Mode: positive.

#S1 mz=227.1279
79.0545  8 [C6H7+]
91.0543  5 [C7H7+]
93.0700  29 [C7H9+]
100.1121  6
107.0492  3
107.0856  51 [C8H11+]
117.0699  10 [C9H9+]
121.0649  19 [C8H9O+]
121.1013  5 [C9H13+]
135.0805  100 [C9H11O+]
149.0963  7 [C10H13O+]
149.1328  3
153.0912  13 [C9H13O2+]
163.0755  39 [C10H11O2+]
167.1068  44 [C10H15O2+]
177.0912  6 [C11H13O2+]
181.0862  5 [C10H13O3+]
195.1017  30 [C11H15O3+]
Identity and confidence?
Ion formula C12H19O4+; adduct and structure open. Retention time: 542 s.

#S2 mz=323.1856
93.0700  25 [C7H9+]
95.0856  27 [C7H11+]
107.0856  27 [C8H11+]
119.0857  28 [C9H11+]
133.1013  25 [C10H13+]
171.1169  28 [C13H15+]
185.1325  26 [C14H17+]
197.0810  100 [C10H13O4+]
203.1068  26 [C13H15O2+]
213.1278  29 [C15H17O+]
217.1226  32 [C14H17O2+]
231.1015  40
231.1377  29 [C15H19O2+]
245.1539  34 [C16H21O2+]
273.1490  32 [C17H21O3+]
291.1234  33
291.1596  42 [C17H23O4+]
323.1852  29 [C18H27O5+ (precursor)]
What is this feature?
Ion formula probably C18H27O5+. Retention time: 542 s.

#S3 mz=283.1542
81.0702  17 [C6H9+]
95.0856  14 [C7H11+]
107.0856  23 [C8H11+]
121.1012  14 [C9H13+]
125.0235  14 [C6H5O3+]
131.0856  17 [C10H11+]
145.1014  20 [C11H13+]
153.0912  67 [C9H13O2+]
173.0964  28 [C12H13O+]
191.1070  25 [C12H15O2+]
201.0912  25 [C13H13O2+]
205.1229  18 [C13H17O2+]
223.1328  100 [C13H19O3+]
233.1175  19 [C14H17O3+]
233.1538  13
251.1276  81 [C14H19O4+]
251.1643  16
283.1551  23 [C15H23O5+ (precursor)]
Best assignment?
C15H23O5+; most likely C15H22O5 as [M+H]+. No structure assigned. Retention time: 543 s.

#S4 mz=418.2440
81.0701  5 [C6H9+]
83.0493  8 [C5H7O+]
95.0856  4 [C7H11+]
101.0598  22 [C5H9O2+]
107.0855  4 [C8H11+]
111.0441  53 [C6H7O2+]
119.0857  5 [C9H11+]
121.1012  4 [C9H13+]
123.0804  5 [C8H11O+]
129.0547  59 [C6H9O3+]
147.0653  33 [C6H11O4+]
151.0754  4 [C9H11O2+]
183.1019  27 [C10H15O3+]
201.0394  5 [C8H9O6+]
201.1122  100 [C10H17O4+]
255.1590  6 [C14H23O4+]
329.1599  11 [C16H25O7+]
401.2190  26
What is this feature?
Ion formula C20H36NO8+; adduct and structure open. Retention time: 544 s.

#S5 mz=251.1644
81.0701  11 [C6H9+]
107.0857  10 [C8H11+]
109.0649  17 [C7H9O+]
131.0857  11 [C10H11+]
135.0806  14 [C9H11O+]
145.0649  9
145.1013  10 [C11H13+]
149.0962  15 [C10H13O+]
151.0756  25 [C9H11O2+]
159.1170  14 [C12H15+]
173.1327  21 [C13H17+]
177.0912  11 [C11H13O2+]
177.1274  14 [C12H17O+]
191.1069  15 [C12H15O2+]
191.1432  18 [C13H19O+]
219.1380  26
233.1538  15 [C15H21O2+]
251.1643  100 [C15H23O3+ (precursor)]
Best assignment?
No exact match. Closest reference: Walleminone, C=C1CC(O)C(O)C(C)C(=O)CC2C1CC2(C)C ([M+H-H2O]+ 235.1693), shifted by +15.9949 (+O). That gives C15H23O3+. The scaffold is a hypothesis. Retention time: 548 s.

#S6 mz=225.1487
81.0701  4 [C6H9+]
95.0492  3
95.0856  5 [C7H11+]
105.0699  4
107.0856  3
109.0649  3
115.0390  4 [C5H7O3+]
119.0855  2
123.1168  7 [C9H15+]
133.1013  3
137.0598  2
147.1169  9 [C11H15+]
151.1118  100 [C10H15O+]
165.0912  2
165.1275  18 [C11H17O+]
193.0861  4
193.1224  12 [C12H17O2+]
225.1478  4 [C13H21O3+ (precursor)]
Which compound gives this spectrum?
C13H21O3+; most likely C13H20O3 as [M+H]+. No structure assigned. Retention time: 548 s.

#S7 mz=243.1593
81.0701  6 [C6H9+]
95.0492  3 [C6H7O+]
95.0856  5 [C7H11+]
105.0700  3 [C8H9+]
107.0855  2 [C8H11+]
109.0649  3 [C7H9O+]
121.1012  2 [C9H13+]
123.0805  2 [C8H11O+]
123.1168  4 [C9H15+]
133.1013  3 [C10H13+]
147.1169  7 [C11H15+]
151.1118  43 [C10H15O+]
160.0884  3
165.1275  13 [C11H17O+]
183.1380  100 [C11H19O2+]
193.1224  5 [C12H17O2+]
211.1330  23 [C12H19O3+]
225.1484  9 [C13H21O3+]
Best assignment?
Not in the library, but it fragments like Methyl jasmonate (CCC=CCC1C(=O)CCC1CC(=O)OC) offset by +18.0106 = +H2O. That gives C13H23O4+. The formula is firmer than the structure. Retention time: 549 s.

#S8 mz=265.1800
93.0699  8 [C7H9+]
95.0855  7 [C7H11+]
107.0855  15 [C8H11+]
121.0648  8 [C8H9O+]
121.1011  10 [C9H13+]
135.0804  10 [C9H11O+]
135.1167  11 [C10H15+]
145.1012  20 [C11H13+]
149.0962  9 [C10H13O+]
159.1169  14 [C12H15+]
163.1118  37 [C11H15O+]
191.1066  10 [C12H15O2+]
193.1223  12 [C12H17O2+]
201.1637  13 [C15H21+]
219.1744  34 [C15H23O+]
229.1588  11 [C16H21O+]
247.1693  32 [C16H23O2+]
265.1799  100 [C16H25O3+ (precursor)]
What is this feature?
Ion formula C16H25O3+; adduct and structure open. Retention time: 550 s.

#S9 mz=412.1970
95.0855  1
97.0649  10 [C6H9O+]
115.0755  100 [C6H11O2+]
119.0854  1
149.0235  61 [C8H5O3+]
161.0599  2
167.0256  2
217.1226  8 [C14H17O2+]
227.0836  1
263.0916  37 [C14H15O5+]
285.1488  1
299.1643  1
317.1748  2
335.1854  1
345.1697  2
363.1805  2
377.1982  1
What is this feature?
C20H30NO8+; most likely C20H26O8 as [M+NH4]+. No structure assigned. Retention time: 550 s.

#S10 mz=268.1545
119.0856  1
131.0856  22 [C10H11+]
135.0804  1
159.0806  85 [C11H11O+]
177.0912  19 [C11H13O2+]
187.0755  32 [C12H11O2+]
191.1067  100 [C12H15O2+]
207.9758  6
208.1415  1
208.1697  3
219.1019  97 [C13H15O3+]
226.1804  1
236.1358  2
237.1119  1
250.1524  1
251.1280  19 [C14H19O4+]
268.1584  4
What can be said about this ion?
Ion formula C14H22NO4+; adduct and structure open. Retention time: 552 s.

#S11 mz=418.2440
81.0700  5 [C6H9+]
83.0493  6 [C5H7O+]
95.0855  6 [C7H11+]
101.0598  22 [C5H9O2+]
107.0856  6 [C8H11+]
109.0650  5 [C7H9O+]
111.0441  52 [C6H7O2+]
121.1014  5 [C9H13+]
129.0547  55 [C6H9O3+]
135.0805  6 [C9H11O+]
147.0654  30 [C6H11O4+]
149.0963  7 [C10H13O+]
183.1018  26 [C10H15O3+]
201.1122  100 [C10H17O4+]
255.1601  6 [C14H23O4+]
291.1964  14 [C18H27O3+]
329.1595  10 [C16H25O7+]
401.2188  27
Which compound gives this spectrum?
Ion formula C20H36NO8+; adduct and structure open. Retention time: 554 s.

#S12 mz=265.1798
93.0700  11 [C7H9+]
107.0856  15 [C8H11+]
121.1013  12 [C9H13+]
131.0856  12 [C10H11+]
135.0805  13 [C9H11O+]
145.1012  31 [C11H13+]
149.0962  14 [C10H13O+]
159.1170  26 [C12H15+]
163.1118  20 [C11H15O+]
187.1119  11 [C13H15O+]
191.1066  19 [C12H15O2+]
201.1638  19 [C15H21+]
205.1226  28 [C13H17O2+]
205.1588  67 [C14H21O+]
219.1745  68 [C15H23O+]
233.1537  17 [C15H21O2+]
247.1695  69 [C16H23O2+]
265.1799  100 [C16H25O3+ (precursor)]
What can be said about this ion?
Ion formula C16H25O3+; adduct and structure open. Retention time: 558 s.

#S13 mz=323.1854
131.0856  22 [C10H11+]
145.1013  15 [C11H13+]
171.1169  57 [C13H15+]
173.1326  31 [C13H17+]
185.1326  39 [C14H17+]
187.1481  13 [C14H19+]
195.1170  21 [C15H15+]
197.1325  16 [C15H17+]
213.1275  86 [C15H17O+]
215.1432  38 [C15H19O+]
217.1225  33 [C14H17O2+]
231.1381  38 [C15H19O2+]
241.1223  22 [C16H17O2+]
245.1538  91 [C16H21O2+]
247.1695  56 [C16H23O2+]
259.1331  49 [C16H19O3+]
273.1487  100 [C17H21O3+]
291.1591  92 [C17H23O4+]
What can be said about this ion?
C18H27O5+; most likely C18H26O5 as [M+H]+. No structure assigned. Retention time: 559 s.

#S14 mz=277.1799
105.0699  21 [C8H9+]
107.0856  20 [C8H11+]
131.0856  20 [C10H11+]
143.0855  20 [C11H11+]
145.1012  25 [C11H13+]
157.1013  30 [C12H13+]
161.0962  44 [C11H13O+]
175.1119  22 [C12H15O+]
189.0910  63 [C12H13O2+]
199.1480  19 [C15H19+]
203.1067  34 [C13H15O2+]
217.1230  50 [C14H17O2+]
217.1587  81 [C15H21O+]
245.1173  23
245.1539  100 [C16H21O2+]
259.1335  20
259.1695  19 [C17H23O2+]
277.1800  48 [C17H25O3+ (precursor)]
Identity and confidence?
Ion formula C17H25O3+; adduct and structure open. Retention time: 560 s.

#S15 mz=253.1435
95.0856  9 [C7H11+]
105.0336  34 [C7H5O+]
119.0856  11 [C9H11+]
133.1013  12 [C10H13+]
137.0962  12 [C9H13O+]
151.0755  18 [C9H11O2+]
161.0964  9 [C11H13O+]
163.0755  32 [C10H11O2+]
165.1274  9 [C11H17O+]
175.1119  13 [C12H15O+]
177.0911  67 [C11H13O2+]
193.1225  14 [C12H17O2+]
203.1068  10 [C13H15O2+]
221.1174  100 [C13H17O3+]
221.1496  10
235.1691  8
239.1280  43 [C13H19O4+]
253.1409  11 [C14H21O4+ (precursor)]
Identity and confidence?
C14H21O4+; most likely C14H20O4 as [M+H]+. No structure assigned. Retention time: 561 s.

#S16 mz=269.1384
93.0699  3
105.0698  2
107.0855  2
121.1012  55 [C9H13+]
131.0855  4 [C10H11+]
133.1012  1
135.0804  2
149.0962  100 [C10H13O+]
159.0806  2
177.0910  50 [C11H13O2+]
181.1222  9 [C11H17O2+]
191.1066  10 [C12H15O2+]
191.1429  1
195.1014  1
209.1172  36 [C12H17O3+]
219.1378  2
237.1119  10 [C13H17O4+]
241.1433  7 [C13H21O4+]
Which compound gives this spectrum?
Ion formula C14H21O5+; adduct and structure open. Retention time: 563 s.

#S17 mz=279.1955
95.0856  10 [C7H11+]
112.9998  10
119.0856  12 [C9H11+]
131.0856  11 [C10H11+]
133.1013  11 [C10H13+]
145.1013  28 [C11H13+]
159.1170  30 [C12H15+]
173.1326  10 [C13H17+]
187.1117  13
191.1066  17 [C12H15O2+]
201.1273  12 [C14H17O+]
201.1638  25 [C15H21+]
205.1225  16 [C13H17O2+]
205.1588  15 [C14H21O+]
219.1383  13 [C14H19O2+]
247.1332  15
247.1695  100 [C16H23O2+]
279.1955  17 [C17H27O3+ (precursor)]
What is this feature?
Ion formula C17H27O3+; adduct and structure open. Retention time: 564 s.

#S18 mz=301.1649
81.0701  8 [C6H9+]
93.0699  8 [C7H9+]
107.0856  8 [C8H11+]
113.0597  92 [C6H9O2+]
121.1012  46 [C9H13+]
131.0856  9 [C10H11+]
149.0962  100 [C10H13O+]
177.0911  72
181.1223  13 [C11H17O2+]
191.1068  18 [C12H15O2+]
192.1102  8
209.1171  64 [C12H17O3+]
219.1380  7 [C14H19O2+]
237.1121  29 [C13H17O4+]
241.1424  25
252.1314  8
269.1379  15 [C14H21O5+]
283.1692  8
Which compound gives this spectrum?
C15H25O6+; most likely C15H24O6 as [M+H]+. No structure assigned. Retention time: 564 s.

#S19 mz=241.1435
93.0699  24 [C7H9+]
95.0856  17 [C7H11+]
107.0856  24 [C8H11+]
121.1012  68 [C9H13+]
135.0806  13 [C9H11O+]
135.1169  15 [C10H15+]
139.1117  14 [C9H15O+]
145.1013  15 [C11H13+]
149.0962  100 [C10H13O+]
153.0547  37 [C8H9O3+]
163.1118  24 [C11H15O+]
167.1067  19 [C10H15O2+]
177.0911  31 [C11H13O2+]
181.1224  31 [C11H17O2+]
191.1068  24 [C12H15O2+]
209.1174  46 [C12H17O3+]
223.1689  18
227.1279  20 [C12H19O4+]
Which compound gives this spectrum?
Ion formula C13H21O4+; adduct and structure open. Retention time: 565 s.

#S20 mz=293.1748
85.0649  6 [C5H9O+]
107.0856  5 [C8H11+]
119.0856  4
133.1012  4
135.0805  4 [C9H11O+]
139.0754  5 [C8H11O2+]
145.1012  3
149.0962  4
159.1169  3
163.0755  4 [C10H11O2+]
173.1327  4
177.0912  8 [C11H13O2+]
215.1433  5 [C15H19O+]
219.1381  100 [C14H19O2+]
233.1538  7 [C15H21O2+]
261.1487  10 [C16H21O3+]
275.1645  4 [C17H23O3+]
293.1749  12 [C17H25O4+ (precursor)]
What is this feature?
Ion formula C17H25O4+; adduct and structure open. Retention time: 566 s.

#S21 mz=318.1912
81.0701  1
95.0855  2
113.0597  100 [C6H9O2+]
114.0550  3
121.1011  10 [C9H13+]
131.0855  2
149.0961  4 [C10H13O+]
160.0604  3
177.0910  12
181.1223  7 [C11H17O2+]
191.1066  6 [C12H15O2+]
191.1429  2
209.1172  11 [C12H17O3+]
219.1381  2
223.1693  4 [C14H23O2+]
241.1434  14 [C13H21O4+]
251.1642  2
269.1386  9 [C14H21O5+]
Annotation?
C15H28NO6+; most likely C15H24O6 as [M+NH4]+. No structure assigned. Retention time: 569 s.
Structure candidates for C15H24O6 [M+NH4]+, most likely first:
  2-[2-(2-prop-2-enoyloxypropoxy)propoxy]propyl prop-2-enoate, C=CC(=O)OCC(C)OCC(C)OCC(C)OC(=O)C=C, p=7%
  C=C(C)C(=O)OCCOCCCOCCOC(=O)C(=C)C, p=4%
  none of these, p=89%

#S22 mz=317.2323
85.1013  77 [C6H13+]
93.0699  46 [C7H9+]
95.0855  80 [C7H11+]
107.0854  38 [C8H11+]
111.0804  41 [C7H11O+]
113.0961  100 [C7H13O+]
119.0856  55 [C9H11+]
121.1012  41 [C9H13+]
133.1011  39 [C10H13+]
137.0961  63 [C9H13O+]
139.0753  40 [C8H11O2+]
151.1118  43 [C10H15O+]
155.1066  39 [C9H15O2+]
157.0863  40 [C8H13O3+]
165.1274  45 [C11H17O+]
209.1169  38
249.1850  71 [C16H25O2+]
281.2119  47 [C17H29O3+]
Annotation?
C17H33O5+; most likely C17H32O5 as [M+H]+. No structure assigned. Retention time: 571 s.

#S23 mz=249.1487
81.0701  20
105.0700  26 [C8H9+]
119.0856  29 [C9H11+]
123.0805  29 [C8H11O+]
133.1012  35 [C10H13+]
147.0806  23 [C10H11O+]
147.1169  26 [C11H15+]
157.1012  21 [C12H13+]
161.0962  22 [C11H13O+]
161.1329  23 [C12H17+]
171.1169  33 [C13H15+]
175.0756  20 [C11H11O2+]
175.1119  40 [C12H15O+]
189.0911  30 [C12H13O2+]
189.1275  94 [C13H17O+]
217.1225  100 [C14H17O2+]
231.1379  20 [C15H19O2+]
249.1496  66 [C15H21O3+ (precursor)]
Best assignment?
Level 3: related to the [M+H]+ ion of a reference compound, CC1C(=O)OC2C1CCC1(C)C(=O)C(=O)C(O)C(C)C21, with -O2 (-31.9898 Da). Likely C15H20O3, observed as [M+H]+. The formula is firmer than the structure. Retention time: 572 s.

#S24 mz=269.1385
93.0699  4 [C7H9+]
107.0855  13 [C8H11+]
121.1011  52 [C9H13+]
131.0855  6 [C10H11+]
135.0804  13 [C9H11O+]
144.1020  3
149.0961  100 [C10H13O+]
159.0806  3
163.0754  8 [C10H11O2+]
177.0910  66 [C11H13O2+]
181.1222  11 [C11H17O2+]
191.1066  14 [C12H15O2+]
195.1014  4
209.1171  42 [C12H17O3+]
219.1380  5
237.1122  14 [C13H17O4+]
237.1487  4
241.1432  7 [C13H21O4+]
Which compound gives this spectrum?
Ion formula C14H21O5+; adduct and structure open. Retention time: 573 s.

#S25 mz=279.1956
81.0336  6 [C5H5O+]
105.0698  3
119.0855  5 [C9H11+]
131.0854  5 [C10H11+]
133.1011  7 [C10H13+]
145.1011  26 [C11H13+]
147.1167  6 [C11H15+]
151.1116  3
159.1168  25 [C12H15+]
163.1116  4
165.1273  27 [C11H17O+]
191.1065  16 [C12H15O2+]
201.1636  27 [C15H21+]
205.1222  10 [C13H17O2+]
219.1742  7 [C15H23O+]
225.1484  4 [C13H21O3+]
247.1692  100 [C16H23O2+]
279.1951  4 [C17H27O3+ (precursor)]
Identity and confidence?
Ion formula C17H27O3+; adduct and structure open. Retention time: 573 s.

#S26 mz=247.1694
105.0699  7 [C8H9+]
117.0699  7 [C9H9+]
119.0856  11 [C9H11+]
124.0870  37
131.0856  17 [C10H11+]
133.1012  7 [C10H13+]
145.1012  74 [C11H13+]
159.1169  65 [C12H15+]
163.1117  11 [C11H15O+]
173.0962  7 [C12H13O+]
173.1325  10 [C13H17+]
187.1118  10 [C13H15O+]
191.1066  33 [C12H15O2+]
201.1638  54 [C15H21+]
205.1223  16 [C13H17O2+]
215.1068  10
219.1744  15 [C15H23O+]
247.1693  100 [C16H23O2+ (precursor)]
Annotation?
Ion formula C16H23O2+; adduct and structure open. Retention time: 574 s.

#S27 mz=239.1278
81.0337  15 [C5H5O+]
81.0701  2
95.0856  2
105.0699  2
109.0284  3
109.0648  2
119.0856  4
123.0441  55 [C7H7O2+]
123.0801  2
133.1012  3
147.1170  3
161.1326  4 [C12H17+]
179.1067  100 [C11H15O2+]
189.1275  2
207.1019  8 [C12H15O3+]
207.1380  6
221.1538  3
239.1277  43 [C13H19O4+ (precursor)]
What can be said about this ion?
C13H19O4+; most likely C13H18O4 as [M+H]+. No structure assigned. Retention time: 574 s.

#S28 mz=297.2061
107.0855  3
119.0856  4
131.0856  4 [C10H11+]
133.1012  3
145.1012  20 [C11H13+]
159.1169  18 [C12H15+]
163.1118  3
166.1308  4
191.1066  13
201.1637  21 [C15H21+]
205.1224  9
205.1586  6 [C14H21O+]
215.1068  3
219.1744  15 [C15H23O+]
226.1521  3
247.1694  100 [C16H23O2+]
265.1798  12 [C16H25O3+]
279.1956  5 [C17H27O3+]
What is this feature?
Ion formula C17H29O4+; adduct and structure open. Retention time: 574 s.

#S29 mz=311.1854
85.0649  7 [C5H9O+]
109.0648  43 [C7H9O+]
121.1013  3
135.0804  16 [C9H11O+]
149.0962  10 [C10H13O+]
151.0754  18 [C9H11O2+]
177.0911  8 [C11H13O2+]
193.1223  100 [C12H17O2+]
209.1172  18 [C12H17O3+]
219.1380  20 [C14H19O2+]
233.1537  5 [C15H21O2+]
235.1694  5 [C15H23O2+]
243.1381  16 [C16H19O2+]
248.1727  4
261.1487  30 [C16H21O3+]
279.1593  4 [C16H23O4+]
293.1755  5 [C17H25O4+]
311.1855  6 [C17H27O5+ (precursor)]
What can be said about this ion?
Ion formula C17H27O5+; adduct and structure open. Retention time: 575 s.

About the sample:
Source given for the study: environmental samples
Mass spectrometer: Q Exactive
Study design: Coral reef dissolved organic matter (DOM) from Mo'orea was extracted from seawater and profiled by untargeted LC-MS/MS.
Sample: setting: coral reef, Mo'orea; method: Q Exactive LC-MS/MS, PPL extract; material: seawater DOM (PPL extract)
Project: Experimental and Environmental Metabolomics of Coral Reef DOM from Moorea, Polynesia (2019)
